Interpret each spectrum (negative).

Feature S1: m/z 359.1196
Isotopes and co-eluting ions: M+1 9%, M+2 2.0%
strong (>30%): 179.0558 [C6H11O6-]
medium (5-30%): 161.0446
weak (<5%): 85.0282 59.0127
What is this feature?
The ion is C12H23O12-. Estimated probability 0.99. It comes off at 611 s.

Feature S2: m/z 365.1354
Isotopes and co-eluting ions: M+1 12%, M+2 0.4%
strong (>30%): 365.1360 [precursor]
medium (5-30%): 245.0935 [C13H13N2O3-] 203.0824 [C11H11N2O2-] 116.0497
weak (<5%): 220.9315 159.0924 142.0657 [C10H8N-] 130.0651 74.0234 72.0078
Identity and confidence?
Likely formula C17H22N2O7 ([M-H]-, ion C17H21N2O7-). Estimated probability 0.92. It comes off at 687 s.
Chance of each structure for C17H22N2O7 [M-H]-: 1-beta-D-Glucopyranosyl-L-tryptophan, NC(Cc1cn(C2OC(CO)C(O)C(O)C2O)c2ccccc12)C(=O)O: 7% | N-(1-Deoxy-1-fructosyl)tryptophan, O=C(O)C(Cc1c[nH]c2ccccc12)NCC1(O)OC(CO)C(O)C1O: 5% | NC(Cc1c[nH]c2ccccc12)C(=O)OCC1OC(O)C(O)C(O)C1O: 5% | NC(Cc1c[nH]c2ccccc12)C(=O)OCC1OC(O)(CO)C(O)C1O: 3% | NC(Cc1c[nH]c2ccccc12)C(=O)OC1C(O)OC(CO)C(O)C1O: 3% | none of these: 77%

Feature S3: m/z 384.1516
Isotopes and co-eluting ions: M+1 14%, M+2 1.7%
strong (>30%): 163.0607 [C6H11O5-]
medium (5-30%): 73.0285
weak (<5%): 145.0505 [C6H9O4-]
Annotation?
The ion is C14H26NO11-. Estimated probability 0.93. It comes off at 502 s.

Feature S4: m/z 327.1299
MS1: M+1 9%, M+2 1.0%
strong (>30%): 163.0608 [C6H11O5-]
medium (5-30%): 145.0500 [C6H9O4-] 73.0285
What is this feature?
The ion is C12H23O10-. Estimated probability 0.99. It comes off at 477 s.

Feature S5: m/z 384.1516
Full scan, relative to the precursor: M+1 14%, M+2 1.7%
strong (>30%): 163.0607 [C6H11O5-]
medium (5-30%): 73.0284
weak (<5%): 145.0502
Which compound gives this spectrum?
The ion is C14H26NO11-. Estimated probability 0.93. It comes off at 502 s.

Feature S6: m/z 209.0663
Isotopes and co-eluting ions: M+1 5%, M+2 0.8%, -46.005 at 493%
strong (>30%): 209.0667 [precursor] 191.0559 [C7H11O6-]
medium (5-30%): 131.0342 101.0234 85.0285 71.0128 59.0128
weak (<5%): 161.0452 119.0340 57.0335
What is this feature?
The ion is C7H13O7-. Estimated probability 0.97. It comes off at 644 s.

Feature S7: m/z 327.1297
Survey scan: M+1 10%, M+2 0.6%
strong (>30%): 163.0607 [C6H11O5-]
medium (5-30%): 71.0129
weak (<5%): 327.1300 [precursor] 143.0346 109.0289 85.0285 59.0128
Best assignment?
The ion is C12H23O10-. Estimated probability 0.99. It comes off at 640 s.

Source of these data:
Organism: Homo sapiens
Mass spectrometer: Thermo Q Exactive HF hybrid Orbitrap
Time: infancy
Material: feces
Clinical group: not peanut allergic (tolerant)
Sample metadata: allergic infant: Tolerant infant; chromatography: HILIC; SeQuant ZIC-pHILIC (150 x 2.1 mm,5um)
Dataset: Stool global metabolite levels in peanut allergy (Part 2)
